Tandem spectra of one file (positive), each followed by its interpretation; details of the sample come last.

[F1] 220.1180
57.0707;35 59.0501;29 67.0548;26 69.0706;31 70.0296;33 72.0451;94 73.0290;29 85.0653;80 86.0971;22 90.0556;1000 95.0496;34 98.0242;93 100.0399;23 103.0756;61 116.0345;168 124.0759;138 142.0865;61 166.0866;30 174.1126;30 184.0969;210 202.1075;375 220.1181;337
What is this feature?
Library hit: pantothenic acid; C9H17NO5; [M+H]+; OCC(C)(C)C(O)C(=O)NCCC(=O)O.
Peak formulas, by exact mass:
- 57.0707: C4H9+ (C5H9NO5 lost)
- 59.0501: C3H7O+ (C6H11NO4 lost)
- 67.0548: C5H7+ (C4H11NO5 lost)
- 69.0706: C5H9+ (C4H9NO5 lost)
- 70.0296: C3H4NO+ (C6H14O4 lost)
- 72.0451: C3H6NO+ (C6H12O4 lost)
- 73.0290: C3H5O2+ (C6H13NO3 lost)
- 85.0653: C5H9O+ (C4H9NO4 lost)
- 86.0971: C5H12N+ (C4H6O5 lost)
- 90.0556: C3H8NO2+ (C6H10O3 lost)
- 95.0496: C6H7O+ (C3H11NO4 lost)
- 98.0242: C4H4NO2+ (C5H14O3 lost)
- 100.0399: C4H6NO2+ (C5H12O3 lost)
- 103.0756: C5H11O2+ (C4H7NO3 lost)
- 116.0345: C4H6NO3+ (C5H12O2 lost)
- 124.0759: C7H10NO+ (C2H8O4 lost)
- 142.0865: C7H12NO2+ (C2H6O3 lost)
- 166.0866: C9H12NO2+ (3 H2O lost)
- 174.1126: C8H16NO3+ (CH2O2 lost)
- 184.0969: C9H14NO3+ (2 H2O lost)
- 202.1075: C9H16NO4+ (H2O lost)
- 220.1181: C9H18NO5+ precursor

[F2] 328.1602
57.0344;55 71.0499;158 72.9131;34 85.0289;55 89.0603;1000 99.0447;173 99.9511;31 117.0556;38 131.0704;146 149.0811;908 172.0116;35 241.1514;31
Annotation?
Likely formula C12H22O9 ([M+NH4]+, ion C12H26NO9+). Estimated probability 0.98.
Peak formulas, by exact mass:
- 57.0344: C3H5O+
- 71.0499: C4H7O+
- 85.0289: C4H5O2+
- 89.0603: C4H9O2+
- 99.0447: C5H7O2+
- 131.0704: C6H11O3+ (C6H15NO6 lost)
- 149.0811: C6H13O4+ (C6H13NO5 lost)

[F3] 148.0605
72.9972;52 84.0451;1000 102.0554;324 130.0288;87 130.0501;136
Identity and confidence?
Best structure, with high confidence: glutamic acid, NC(CCC(=O)O)C(=O)O (C5H9NO4, [M+H]+). Estimated probability 0.92.
Peak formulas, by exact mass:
- 84.0451: C4H6NO+ (CH2O2 + H2O lost)
- 102.0554: C4H8NO2+ (CH2O2 lost)
- 130.0501: C5H8NO3+ (H2O lost)
Possible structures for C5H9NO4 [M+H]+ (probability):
- 92% glutamic acid, NC(CCC(=O)O)C(=O)O
- 8% not listed

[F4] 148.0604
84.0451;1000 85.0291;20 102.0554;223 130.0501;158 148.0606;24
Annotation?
C5H9NO4, seen as [M+H]+. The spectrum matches glutamic acid, NC(CCC(=O)O)C(=O)O (MSI level 2). (Carboxylic acids and derivatives).
Peak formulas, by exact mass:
- 84.0451: C4H6NO+ (CH2O2 + H2O lost)
- 85.0291: C4H5O2+ (CH5NO2 lost)
- 102.0554: C4H8NO2+ (CH2O2 lost)
- 130.0501: C5H8NO3+ (H2O lost)
- 148.0606: C5H10NO4+ precursor

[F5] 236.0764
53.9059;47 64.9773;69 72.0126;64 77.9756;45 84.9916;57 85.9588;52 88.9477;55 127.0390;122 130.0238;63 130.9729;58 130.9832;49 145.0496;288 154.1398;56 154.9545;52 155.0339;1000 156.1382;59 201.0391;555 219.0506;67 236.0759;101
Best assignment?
Ion formula C8H14NO7+; adduct and structure open. Estimated probability 0.95.
Peak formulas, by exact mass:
- 84.9916: C3HO3+ (C5H13NO4 lost)
- 127.0390: C6H7O3+ (C2H7NO4 lost)
- 145.0496: C6H9O4+ (C2H5NO3 lost)
- 155.0339: C7H7O4+ (CH7NO3 lost)
- 201.0391: C8H9O6+ (H2O + NH3 lost)
- 219.0506: C8H11O7+ (NH3 lost)
- 236.0759: C8H14NO7+ precursor

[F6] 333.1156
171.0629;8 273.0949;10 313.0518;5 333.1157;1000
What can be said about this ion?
Ion formula C12H22NaO9+; adduct and structure open. Estimated probability 0.99.
Peak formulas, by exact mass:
- 171.0629: C6H12NaO4+ (C6H10O5 lost)
- 273.0949: C10H18NaO7+ (C2H4O2 lost)
- 333.1157: C12H22NaO9+ precursor

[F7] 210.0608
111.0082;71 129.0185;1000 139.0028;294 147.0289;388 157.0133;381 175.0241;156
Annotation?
Neutral formula C6H8O7 ([M+NH4]+); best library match Citric acid, SMILES O=C(O)CC(O)(CC(=O)O)C(=O)O.
Peak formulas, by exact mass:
- 111.0082: C5H3O3+ (CH9NO4 lost)
- 129.0185: C5H5O4+ (CH7NO3 lost)
- 147.0289: C5H7O5+ (CH5NO2 lost)
- 157.0133: C6H5O5+ (2 H2O + NH3 lost)
- 175.0241: C6H7O6+ (H2O + NH3 lost)

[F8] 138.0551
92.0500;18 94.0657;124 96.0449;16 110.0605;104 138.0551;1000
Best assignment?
Ion formula C7H8NO2+; adduct and structure open. Class: Pyridines and derivatives. Estimated probability 1.00.
Peak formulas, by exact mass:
- 92.0500: C6H6N+ (CH2O2 lost)
- 94.0657: C6H8N+ (CO2 lost)
- 96.0449: C5H6NO+ (C2H2O lost)
- 110.0605: C6H8NO+ (CO lost)
- 138.0551: C7H8NO2+ precursor

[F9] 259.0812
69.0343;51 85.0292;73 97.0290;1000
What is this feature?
Ion formula C11H15O7+; adduct and structure open. Estimated probability 1.00.
Peak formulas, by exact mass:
- 69.0343: C4H5O+ (C7H10O6 lost)
- 85.0292: C4H5O2+ (C7H10O5 lost)
- 97.0290: C5H5O2+ (C6H10O5 lost)

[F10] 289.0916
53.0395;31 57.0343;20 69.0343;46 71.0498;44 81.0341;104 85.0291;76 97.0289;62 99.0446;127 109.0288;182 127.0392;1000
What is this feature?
Ion formula C12H17O8+; adduct and structure open. Estimated probability 1.00.
Peak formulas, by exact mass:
- 69.0343: C4H5O+
- 71.0498: C4H7O+
- 81.0341: C5H5O+
- 85.0291: C4H5O2+
- 97.0289: C5H5O2+ (C7H12O6 lost)
- 99.0446: C5H7O2+ (C7H10O6 lost)
- 109.0288: C6H5O2+ (C6H12O6 lost)
- 127.0392: C6H7O3+ (C6H10O5 lost)

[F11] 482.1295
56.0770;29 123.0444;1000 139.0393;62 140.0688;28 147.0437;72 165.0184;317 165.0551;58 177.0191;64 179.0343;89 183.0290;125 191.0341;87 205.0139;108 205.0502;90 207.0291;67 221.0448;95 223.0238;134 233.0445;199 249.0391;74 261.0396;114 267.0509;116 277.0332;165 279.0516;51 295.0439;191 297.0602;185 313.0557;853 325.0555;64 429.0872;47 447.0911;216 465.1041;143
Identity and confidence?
Likely formula C21H20O12 ([M+NH4]+, ion C21H24NO12+). Class: Flavonoids. Estimated probability 0.96.
Peak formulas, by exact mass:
- 123.0444: C7H7O2+
- 139.0393: C7H7O3+
- 147.0437: C9H7O2+
- 165.0184: C8H5O4+
- 165.0551: C9H9O3+
- 177.0191: C9H5O4+
- 179.0343: C9H7O4+
- 183.0290: C8H7O5+
- 191.0341: C10H7O4+
- 205.0502: C11H9O4+
- 207.0291: C10H7O5+
- 221.0448: C11H9O5+
- 223.0238: C10H7O6+
- 233.0445: C12H9O5+
- 249.0391: C12H9O6+
- 261.0396: C13H9O6+
- 267.0509: C12H11O7+
- 297.0602: C13H13O8+ (C8H11NO4 lost)
- 313.0557: C13H13O9+ (C8H11NO3 lost)
- 325.0555: C14H13O9+ (C7H11NO3 lost)
- 465.1041: C21H21O12+ (NH3 lost)

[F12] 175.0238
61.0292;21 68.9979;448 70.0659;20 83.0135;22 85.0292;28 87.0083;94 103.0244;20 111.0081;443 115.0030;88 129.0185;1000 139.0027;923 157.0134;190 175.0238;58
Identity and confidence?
Ion formula C6H7O6+; adduct and structure open. Estimated probability 1.00. Possibly an in-source product of F7.
Peak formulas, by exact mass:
- 68.9979: C3HO2+ (C3H6O4 lost)
- 87.0083: C3H3O3+ (C3H4O3 lost)
- 111.0081: C5H3O3+ (CH2O2 + H2O lost)
- 115.0030: C4H3O4+ (C2H4O2 lost)
- 129.0185: C5H5O4+ (CH2O2 lost)
- 157.0134: C6H5O5+ (H2O lost)
- 175.0238: C6H7O6+ precursor

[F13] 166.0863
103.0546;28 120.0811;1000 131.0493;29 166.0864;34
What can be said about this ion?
Best structure, with high confidence: Phenylalanine, NC(Cc1ccccc1)C(=O)O (C9H11NO2, [M+H]+). Class: Carboxylic acids and derivatives. Estimated probability 0.94.
Peak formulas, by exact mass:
- 120.0811: C8H10N+ phenylalanine immonium
- 166.0864: C9H12NO2+ precursor
Possible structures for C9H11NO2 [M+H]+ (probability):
- 94% Phenylalanine, NC(Cc1ccccc1)C(=O)O
- 6% not listed

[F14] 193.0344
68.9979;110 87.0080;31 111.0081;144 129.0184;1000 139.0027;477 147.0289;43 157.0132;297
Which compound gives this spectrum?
Putatively Citric acid (C6H8O7, [M+H]+): O=C(O)CC(O)(CC(=O)O)C(=O)O. Class: Organic acids and derivatives > Carboxylic acids and derivatives.
Peak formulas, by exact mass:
- 68.9979: C3HO2+ (C3H8O5 lost)
- 87.0080: C3H3O3+ (C3H6O4 lost)
- 111.0081: C5H3O3+ (CH6O4 lost)
- 129.0184: C5H5O4+ (CH2O2 + H2O lost)
- 147.0289: C5H7O5+ (CH2O2 lost)
- 157.0132: C6H5O5+ (2 H2O lost)

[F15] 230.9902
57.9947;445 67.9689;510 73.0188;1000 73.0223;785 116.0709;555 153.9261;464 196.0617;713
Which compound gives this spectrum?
Not annotated.

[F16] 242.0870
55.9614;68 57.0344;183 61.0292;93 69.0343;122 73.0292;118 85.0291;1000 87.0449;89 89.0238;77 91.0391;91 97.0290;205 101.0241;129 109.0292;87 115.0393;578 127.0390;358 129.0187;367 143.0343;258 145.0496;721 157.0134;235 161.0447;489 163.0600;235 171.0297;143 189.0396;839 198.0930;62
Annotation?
Likely formula C7H12O8 ([M+NH4]+, ion C7H16NO8+). Estimated probability 0.99.
Peak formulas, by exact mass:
- 57.0344: C3H5O+ (C4H11NO7 lost)
- 61.0292: C2H5O2+ (C5H11NO6 lost)
- 69.0343: C4H5O+ (C3H11NO7 lost)
- 73.0292: C3H5O2+ (C4H11NO6 lost)
- 85.0291: C4H5O2+ (C3H11NO6 lost)
- 87.0449: C4H7O2+ (C3H9NO6 lost)
- 89.0238: C3H5O3+ (C4H11NO5 lost)
- 91.0391: C3H7O3+ (C4H9NO5 lost)
- 97.0290: C5H5O2+ (C2H11NO6 lost)
- 101.0241: C4H5O3+ (C3H11NO5 lost)
- 109.0292: C6H5O2+ (CH11NO6 lost)
- 115.0393: C5H7O3+ (C2H9NO5 lost)
- 127.0390: C6H7O3+ (CH9NO5 lost)
- 129.0187: C5H5O4+ (C2H11NO4 lost)
- 143.0343: C6H7O4+ (CH9NO4 lost)
- 145.0496: C6H9O4+ (CH7NO4 lost)
- 157.0134: C6H5O5+ (CH11NO3 lost)
- 161.0447: C6H9O5+ (CH7NO3 lost)
- 163.0600: C6H11O5+ (CH5NO3 lost)
- 171.0297: C7H7O5+ (H9NO3 lost)
- 189.0396: C7H9O6+ (2 H2O + NH3 lost)

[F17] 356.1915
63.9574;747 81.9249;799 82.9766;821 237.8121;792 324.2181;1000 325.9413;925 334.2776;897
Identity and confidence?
No confident match or formula.

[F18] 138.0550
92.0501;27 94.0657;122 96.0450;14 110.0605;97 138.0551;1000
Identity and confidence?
Ion formula C7H8NO2+; adduct and structure open. Class: Pyridines and derivatives. Estimated probability 1.00.
Peak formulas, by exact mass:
- 92.0501: C6H6N+ (CH2O2 lost)
- 94.0657: C6H8N+ (CO2 lost)
- 96.0450: C5H6NO+ (C2H2O lost)
- 110.0605: C6H8NO+ (CO lost)
- 138.0551: C7H8NO2+ precursor
